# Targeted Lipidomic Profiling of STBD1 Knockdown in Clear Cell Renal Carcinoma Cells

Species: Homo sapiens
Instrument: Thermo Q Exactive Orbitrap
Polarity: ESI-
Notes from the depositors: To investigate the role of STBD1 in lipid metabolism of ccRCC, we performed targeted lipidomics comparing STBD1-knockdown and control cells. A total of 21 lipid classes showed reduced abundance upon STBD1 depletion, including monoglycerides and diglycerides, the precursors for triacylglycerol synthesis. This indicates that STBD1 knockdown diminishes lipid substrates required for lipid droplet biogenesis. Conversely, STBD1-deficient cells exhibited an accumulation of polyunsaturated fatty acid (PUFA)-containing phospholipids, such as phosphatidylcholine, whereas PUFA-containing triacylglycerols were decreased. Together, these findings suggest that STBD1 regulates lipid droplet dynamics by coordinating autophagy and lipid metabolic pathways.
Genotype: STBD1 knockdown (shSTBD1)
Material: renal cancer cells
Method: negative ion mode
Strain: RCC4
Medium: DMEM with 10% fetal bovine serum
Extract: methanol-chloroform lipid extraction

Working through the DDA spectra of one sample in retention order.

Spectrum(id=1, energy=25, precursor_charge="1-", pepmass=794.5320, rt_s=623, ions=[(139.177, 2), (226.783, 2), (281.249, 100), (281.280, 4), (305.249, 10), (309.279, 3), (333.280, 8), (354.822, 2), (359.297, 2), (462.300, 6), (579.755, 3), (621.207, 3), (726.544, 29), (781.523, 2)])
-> Composition C42H78NNaO9P-; not identified further. Class: Glycerophospholipids. This ion alone may not settle the call.
Annotated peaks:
281.249: C18H33O2-
305.249: C20H33O2-
333.280: C22H37O2-
462.300: C23H45NO6P-
726.544: C41H77NO7P- (CHNaO2 lost)

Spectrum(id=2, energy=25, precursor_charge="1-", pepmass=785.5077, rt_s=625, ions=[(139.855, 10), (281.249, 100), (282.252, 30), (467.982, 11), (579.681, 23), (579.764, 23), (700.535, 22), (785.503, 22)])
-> Not annotated.

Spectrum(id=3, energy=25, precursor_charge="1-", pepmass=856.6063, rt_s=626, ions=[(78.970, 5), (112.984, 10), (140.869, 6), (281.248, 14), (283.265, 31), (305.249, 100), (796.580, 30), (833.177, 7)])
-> C47H87NO10P-; most likely C46H86NO8P as [M+HCOO]-. No structure assigned. Class: Glycerophospholipids.
Annotated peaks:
281.248: C18H33O2-
283.265: C18H35O2-
305.249: C20H33O2-

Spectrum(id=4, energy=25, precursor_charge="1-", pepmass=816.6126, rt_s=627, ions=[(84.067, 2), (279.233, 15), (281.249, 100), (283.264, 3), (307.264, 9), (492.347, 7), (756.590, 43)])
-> C45H87NO9P-; most likely C44H86NO7P as [M+HCOO]-. No structure assigned. Class: Glycerophospholipids.
Annotated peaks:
279.233: C18H31O2-
281.249: C18H33O2-
307.264: C20H35O2-
492.347: C25H51NO6P-
756.590: C43H83NO7P- (C2H4O2 lost)

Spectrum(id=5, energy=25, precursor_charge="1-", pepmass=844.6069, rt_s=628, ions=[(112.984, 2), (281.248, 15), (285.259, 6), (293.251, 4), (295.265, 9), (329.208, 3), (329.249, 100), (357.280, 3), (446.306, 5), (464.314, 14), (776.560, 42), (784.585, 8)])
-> Composition C46H87NO10P-; not identified further. Class: Glycerophospholipids.
Annotated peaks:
281.248: C18H33O2-
285.259: C21H33-
295.265: C19H35O2-
329.249: C22H33O2-
446.306: C30H40NO2-
464.314: C23H47NO6P-
776.560: C45H79NO7P- (CH8O3 lost)
784.585: C44H83NO8P- (C2H4O2 lost)

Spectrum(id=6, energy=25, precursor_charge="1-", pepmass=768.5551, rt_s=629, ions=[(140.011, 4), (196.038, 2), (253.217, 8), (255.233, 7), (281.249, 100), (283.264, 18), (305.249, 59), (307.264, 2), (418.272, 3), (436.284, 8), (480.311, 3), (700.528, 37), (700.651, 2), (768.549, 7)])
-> C43H79NO8P-; most likely C43H80NO8P as [M-H]-. No structure assigned. Class: Glycerophospholipids.
Annotated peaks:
253.217: C16H29O2-
255.233: C16H31O2-
281.249: C18H33O2-
283.264: C18H35O2-
305.249: C20H33O2-
436.284: C21H43NO6P-
700.528: C39H75NO7P- (C4H4O lost)
768.549: C43H79NO8P- precursor

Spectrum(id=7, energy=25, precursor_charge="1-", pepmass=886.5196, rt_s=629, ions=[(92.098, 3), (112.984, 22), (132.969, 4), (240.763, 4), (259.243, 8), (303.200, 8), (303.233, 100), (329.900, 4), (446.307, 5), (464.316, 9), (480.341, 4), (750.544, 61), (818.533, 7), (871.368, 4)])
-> Unassigned.

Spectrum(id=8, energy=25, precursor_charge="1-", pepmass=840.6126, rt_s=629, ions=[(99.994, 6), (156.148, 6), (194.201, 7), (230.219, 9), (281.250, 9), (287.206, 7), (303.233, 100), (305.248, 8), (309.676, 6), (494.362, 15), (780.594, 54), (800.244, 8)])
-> C47H87NO9P-; most likely C46H86NO7P as [M+HCOO]-. No structure assigned. Class: Glycerophospholipids.
Annotated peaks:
303.233: C20H31O2-
305.248: C20H33O2-
494.362: C25H53NO6P-

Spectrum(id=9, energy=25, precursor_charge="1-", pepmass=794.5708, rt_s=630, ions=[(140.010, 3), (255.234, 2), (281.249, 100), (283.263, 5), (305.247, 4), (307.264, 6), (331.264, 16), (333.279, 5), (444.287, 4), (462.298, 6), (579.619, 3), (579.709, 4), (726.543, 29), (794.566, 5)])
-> C45H81NO8P-; most likely C45H82NO8P as [M-H]-. No structure assigned. Class: Glycerophospholipids.
Annotated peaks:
281.249: C18H33O2-
283.263: C18H35O2-
307.264: C20H35O2-
331.264: C22H35O2-
333.279: C22H37O2-
444.287: C23H43NO5P-
462.298: C23H45NO6P-
726.543: C41H77NO7P- (C4H4O lost)
794.566: C45H81NO8P- precursor

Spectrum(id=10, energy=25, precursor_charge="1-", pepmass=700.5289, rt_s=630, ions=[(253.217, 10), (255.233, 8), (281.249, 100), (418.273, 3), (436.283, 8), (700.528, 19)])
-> Composition C39H75NO7P-; not identified further. Class: Glycerophospholipids.
Annotated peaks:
253.217: C16H29O2-
255.233: C16H31O2-
281.249: C18H33O2-
436.283: C21H43NO6P-
700.528: C39H75NO7P- precursor

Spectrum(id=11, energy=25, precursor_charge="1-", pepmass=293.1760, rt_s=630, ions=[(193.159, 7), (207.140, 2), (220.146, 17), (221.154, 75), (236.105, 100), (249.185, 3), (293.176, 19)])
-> Composition C17H25O4-; not identified further.
Annotated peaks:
193.159: C13H21O-
220.146: C14H20O2-•
221.154: C14H21O2- (C3H4O2 lost)
236.105: C13H16O4-•
293.176: C17H25O4- precursor

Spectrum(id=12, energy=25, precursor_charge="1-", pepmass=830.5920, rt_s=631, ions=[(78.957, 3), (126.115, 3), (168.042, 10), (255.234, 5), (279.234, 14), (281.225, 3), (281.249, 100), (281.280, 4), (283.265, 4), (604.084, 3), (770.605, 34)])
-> Composition C45H85NO10P-; not identified further. Class: Glycerophospholipids.
Annotated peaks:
168.042: C4H11NO4P-
255.234: C16H31O2-
279.234: C18H31O2-
281.249: C18H33O2-

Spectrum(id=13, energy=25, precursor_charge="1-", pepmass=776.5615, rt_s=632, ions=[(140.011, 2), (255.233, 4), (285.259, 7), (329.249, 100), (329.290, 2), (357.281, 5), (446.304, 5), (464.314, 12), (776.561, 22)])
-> Composition C45H79NO7P-; not identified further. Class: Glycerophospholipids.
Annotated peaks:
255.233: C16H31O2-
285.259: C21H33-
329.249: C22H33O2-
357.281: C24H37O2-
446.304: C23H45NO5P-
464.314: C23H47NO6P-
776.561: C45H79NO7P- precursor

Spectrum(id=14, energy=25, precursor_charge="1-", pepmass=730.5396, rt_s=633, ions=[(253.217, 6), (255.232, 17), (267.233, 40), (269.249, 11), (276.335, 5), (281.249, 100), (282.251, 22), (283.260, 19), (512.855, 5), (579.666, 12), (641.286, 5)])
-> C40H77NO8P-; most likely C40H78NO8P as [M-H]-. No structure assigned. Class: Glycerophospholipids.
Annotated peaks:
253.217: C16H29O2-
255.232: C16H31O2-
267.233: C17H31O2-
269.249: C17H33O2-
281.249: C18H33O2-

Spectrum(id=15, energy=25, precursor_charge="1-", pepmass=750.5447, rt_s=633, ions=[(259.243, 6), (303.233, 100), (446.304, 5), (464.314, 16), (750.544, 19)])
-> Composition C43H77NO7P-; not identified further.
Annotated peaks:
259.243: C19H31-
303.233: C20H31O2-
446.304: C23H45NO5P-
464.314: C23H47NO6P-
750.544: C43H77NO7P- precursor

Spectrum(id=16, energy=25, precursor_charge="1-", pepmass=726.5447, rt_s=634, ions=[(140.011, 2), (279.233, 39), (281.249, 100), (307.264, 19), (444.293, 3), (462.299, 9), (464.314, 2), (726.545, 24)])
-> Composition C41H77NO7P-; not identified further.
Annotated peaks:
279.233: C18H31O2-
281.249: C18H33O2-
307.264: C20H35O2-
462.299: C23H45NO6P-
726.545: C41H77NO7P- precursor

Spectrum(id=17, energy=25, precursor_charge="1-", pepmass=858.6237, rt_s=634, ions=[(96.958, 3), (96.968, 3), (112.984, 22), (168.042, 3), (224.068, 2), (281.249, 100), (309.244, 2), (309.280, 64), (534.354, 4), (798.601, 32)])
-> Fragments are those of a phosphatidylcholine. Mass fits PC 18:1_20:1, C46H88NO8P, as [M+HCOO]-.
Annotated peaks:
281.249: C18H33O2-
309.280: C20H37O2-
798.601: C45H85NO8P- (C2H4O2 lost)

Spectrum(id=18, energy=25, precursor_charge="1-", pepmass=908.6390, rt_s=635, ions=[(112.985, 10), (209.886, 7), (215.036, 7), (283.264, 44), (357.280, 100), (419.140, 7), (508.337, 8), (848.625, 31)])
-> C51H91NO10P-; most likely C50H90NO8P as [M+HCOO]-. No structure assigned. Class: Glycerophospholipids.
Annotated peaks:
283.264: C18H35O2-
357.280: C24H37O2-

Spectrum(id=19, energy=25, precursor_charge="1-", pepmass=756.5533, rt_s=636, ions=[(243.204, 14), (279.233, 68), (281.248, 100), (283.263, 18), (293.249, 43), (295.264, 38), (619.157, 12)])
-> C42H79NO8P-; most likely C42H80NO8P as [M-H]-. No structure assigned. Class: Glycerophospholipids.
Annotated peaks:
279.233: C18H31O2-
281.248: C18H33O2-
283.263: C18H35O2-
293.249: C19H33O2-
295.264: C19H35O2-

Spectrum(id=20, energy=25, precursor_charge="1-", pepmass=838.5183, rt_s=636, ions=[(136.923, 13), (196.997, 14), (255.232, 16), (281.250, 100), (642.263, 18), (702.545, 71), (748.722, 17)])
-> Not annotated.

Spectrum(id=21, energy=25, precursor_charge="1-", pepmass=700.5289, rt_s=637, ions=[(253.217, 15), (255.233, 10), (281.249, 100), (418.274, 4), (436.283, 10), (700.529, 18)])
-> Composition C39H75NO7P-; not identified further. Class: Glycerophospholipids.
Annotated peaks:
253.217: C16H29O2-
255.233: C16H31O2-
281.249: C18H33O2-
436.283: C21H43NO6P-
700.529: C39H75NO7P- precursor

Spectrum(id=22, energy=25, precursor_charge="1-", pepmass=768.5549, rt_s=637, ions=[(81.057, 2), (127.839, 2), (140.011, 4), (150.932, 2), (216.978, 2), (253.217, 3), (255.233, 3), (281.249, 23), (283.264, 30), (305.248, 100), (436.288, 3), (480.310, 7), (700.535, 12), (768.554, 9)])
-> [M-H]- of PE 18:0_20:3, C43H80NO8P (rule-based lipid annotation).
Annotated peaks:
140.011: C2H7NO4P-
281.249: C18H33O2-
283.264: C18H35O2-
305.248: C20H33O2-
480.310: C23H47NO7P-
768.554: C43H79NO8P- precursor
